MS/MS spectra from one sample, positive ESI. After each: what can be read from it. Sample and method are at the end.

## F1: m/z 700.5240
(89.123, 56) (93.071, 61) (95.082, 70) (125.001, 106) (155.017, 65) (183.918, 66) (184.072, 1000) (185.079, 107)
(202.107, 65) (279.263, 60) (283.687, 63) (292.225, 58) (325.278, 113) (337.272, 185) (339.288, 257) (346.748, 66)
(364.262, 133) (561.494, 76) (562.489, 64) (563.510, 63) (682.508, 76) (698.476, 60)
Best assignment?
Level 4: C39H75NO7P+. tR 566 s.
Fragment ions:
- 563.510 = C33H72O4P+
- 339.288 = C21H39O3+
- 337.272 = C21H37O3+
- 292.225 = C18H30NO2+
- 202.107 = C9H16NO4+
- 125.001 = C2H6O4P+

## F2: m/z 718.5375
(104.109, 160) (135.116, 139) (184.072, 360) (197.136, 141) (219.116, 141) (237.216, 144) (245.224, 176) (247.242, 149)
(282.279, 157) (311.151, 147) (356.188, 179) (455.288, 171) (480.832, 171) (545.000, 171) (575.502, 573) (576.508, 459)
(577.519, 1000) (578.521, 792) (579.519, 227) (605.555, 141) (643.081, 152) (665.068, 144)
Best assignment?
Ion formula C39H77NO8P+; adduct and structure open. Class: Glycerophospholipids. Confidence 0.97. tR 412 s.
Fragment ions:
- 578.521 = C33H73NO4P+
- 577.519 = C37H69O4+
- 576.508 = C33H71NO4P+
- 575.502 = C37H67O4+
- 282.279 = C18H36NO+
- 247.242 = C18H31+
- 245.224 = C18H29+
- 219.116 = C17H15+
- 135.116 = C10H15+

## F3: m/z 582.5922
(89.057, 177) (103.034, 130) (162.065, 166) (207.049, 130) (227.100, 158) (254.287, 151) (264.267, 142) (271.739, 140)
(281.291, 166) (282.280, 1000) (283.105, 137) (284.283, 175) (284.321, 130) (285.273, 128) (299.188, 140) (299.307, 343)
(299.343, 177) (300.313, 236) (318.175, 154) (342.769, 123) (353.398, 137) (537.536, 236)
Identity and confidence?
Unknown. tR 641 s.

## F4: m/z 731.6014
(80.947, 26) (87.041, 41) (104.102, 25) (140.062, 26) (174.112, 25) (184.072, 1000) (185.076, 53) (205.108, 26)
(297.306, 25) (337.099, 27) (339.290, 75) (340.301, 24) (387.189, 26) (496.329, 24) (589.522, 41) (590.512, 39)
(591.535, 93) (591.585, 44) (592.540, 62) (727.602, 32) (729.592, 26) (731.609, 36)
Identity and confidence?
Lipid: SM 36:1;O2 (C41H83N2O6P, [M+H]+). Sum composition; the individual chains are not resolved. tR 493 s.
Fragment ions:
- 731.609 = C41H84N2O6P+ precursor
- 592.540 = C34H75NO4P+

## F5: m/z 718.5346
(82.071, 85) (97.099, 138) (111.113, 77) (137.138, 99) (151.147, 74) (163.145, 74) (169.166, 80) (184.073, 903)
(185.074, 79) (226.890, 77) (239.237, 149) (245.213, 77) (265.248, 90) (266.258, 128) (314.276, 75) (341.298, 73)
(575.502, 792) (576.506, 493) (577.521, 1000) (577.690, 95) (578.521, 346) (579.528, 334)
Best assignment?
Ion formula C39H77NO8P+; adduct and structure open. Class: Glycerophospholipids. Confidence 0.99. tR 801 s.
Fragment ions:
- 578.521 = C33H73NO4P+
- 577.521 = C37H69O4+
- 576.506 = C33H71NO4P+
- 575.502 = C37H67O4+
- 239.237 = C16H31O+
- 151.147 = C11H19+

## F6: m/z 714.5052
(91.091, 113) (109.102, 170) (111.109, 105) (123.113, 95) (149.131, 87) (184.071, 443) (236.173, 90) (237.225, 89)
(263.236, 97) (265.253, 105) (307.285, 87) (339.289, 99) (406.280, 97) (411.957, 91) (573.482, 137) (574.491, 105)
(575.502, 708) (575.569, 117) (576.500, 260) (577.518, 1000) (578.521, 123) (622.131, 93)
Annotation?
Ion formula C39H73NO8P+; adduct and structure open. Class: Glycerophospholipids. Confidence 0.96. tR 513 s.
Fragment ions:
- 577.518 = C37H69O4+
- 575.502 = C37H67O4+
- 574.491 = C33H69NO4P+
- 573.482 = C37H65O4+
- 339.289 = C21H39O3+
- 265.253 = C18H33O+
- 263.236 = C18H31O+
- 149.131 = C11H17+

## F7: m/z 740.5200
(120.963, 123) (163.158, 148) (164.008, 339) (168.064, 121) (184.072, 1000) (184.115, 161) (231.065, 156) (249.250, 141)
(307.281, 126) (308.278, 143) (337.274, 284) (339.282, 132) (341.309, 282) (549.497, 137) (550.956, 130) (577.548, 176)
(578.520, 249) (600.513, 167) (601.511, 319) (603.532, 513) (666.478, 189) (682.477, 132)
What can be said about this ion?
Ion formula probably C41H75NO8P+. Class: Glycerophospholipids. Confidence 0.74. tR 481 s.
Fragment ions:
- 682.477 = C38H69NO7P+ loss of C3H6O
- 666.478 = C38H69NO6P+ loss of C3H6O2
- 603.532 = C39H71O4+
- 337.274 = C21H37O3+
- 231.065 = C13H11O4+
- 168.064 = C8H10NO3+

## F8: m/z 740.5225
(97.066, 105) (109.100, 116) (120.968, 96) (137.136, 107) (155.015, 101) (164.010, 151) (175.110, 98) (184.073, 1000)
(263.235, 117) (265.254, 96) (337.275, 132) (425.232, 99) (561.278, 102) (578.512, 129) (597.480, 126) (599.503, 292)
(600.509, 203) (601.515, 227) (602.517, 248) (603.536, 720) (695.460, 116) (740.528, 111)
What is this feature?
Ion formula C41H75NO8P+; adduct and structure open. Confidence 0.97. tR 528 s.
Fragment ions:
- 740.528 = C41H75NO8P+ precursor
- 695.460 = C39H68O8P+ loss of C2H7N
- 603.536 = C39H71O4+
- 601.515 = C39H69O4+
- 600.509 = C35H71NO4P+
- 599.503 = C39H67O4+
- 578.512 = C36H68NO4+
- 265.254 = C18H33O+
- 263.235 = C18H31O+
- 175.110 = C12H15O+
- 164.010 = C4H7NO4P+
- 120.968 = C2H2O4P+
- 109.100 = C8H13+
- 97.066 = C6H9O+

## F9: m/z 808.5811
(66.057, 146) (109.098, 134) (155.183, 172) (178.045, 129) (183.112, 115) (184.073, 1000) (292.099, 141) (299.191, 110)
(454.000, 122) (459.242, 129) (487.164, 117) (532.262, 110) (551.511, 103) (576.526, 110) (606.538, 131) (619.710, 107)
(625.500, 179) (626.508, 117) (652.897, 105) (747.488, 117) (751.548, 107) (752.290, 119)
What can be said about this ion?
Ion formula C44H84NNaO8P+; adduct and structure open. Class: Glycerophospholipids. Another ion of the same compound would help confirm this. Confidence 0.98. tR 424 s.
Fragment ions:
- 551.511 = C37H68NaO+

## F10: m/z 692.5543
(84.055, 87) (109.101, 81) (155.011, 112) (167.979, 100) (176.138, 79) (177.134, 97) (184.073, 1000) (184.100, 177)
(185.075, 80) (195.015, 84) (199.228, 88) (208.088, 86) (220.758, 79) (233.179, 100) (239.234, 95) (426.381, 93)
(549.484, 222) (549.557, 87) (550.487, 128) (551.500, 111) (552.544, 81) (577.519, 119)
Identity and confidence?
Level 3: PC O-30:0 | C38H78NO7P | [M+H]+. tR 574 s.
Fragment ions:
- 577.519 = C37H69O4+
- 551.500 = C35H67O4+
- 549.557 = C37H73O2+
- 549.484 = C35H65O4+
- 239.234 = C16H31O+
- 109.101 = C8H13+

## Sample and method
MS platform: maXis
Study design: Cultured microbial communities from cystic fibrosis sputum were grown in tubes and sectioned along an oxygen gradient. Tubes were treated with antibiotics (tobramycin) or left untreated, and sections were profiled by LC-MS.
Run type: blank
Project: 3D WinCF Tubes
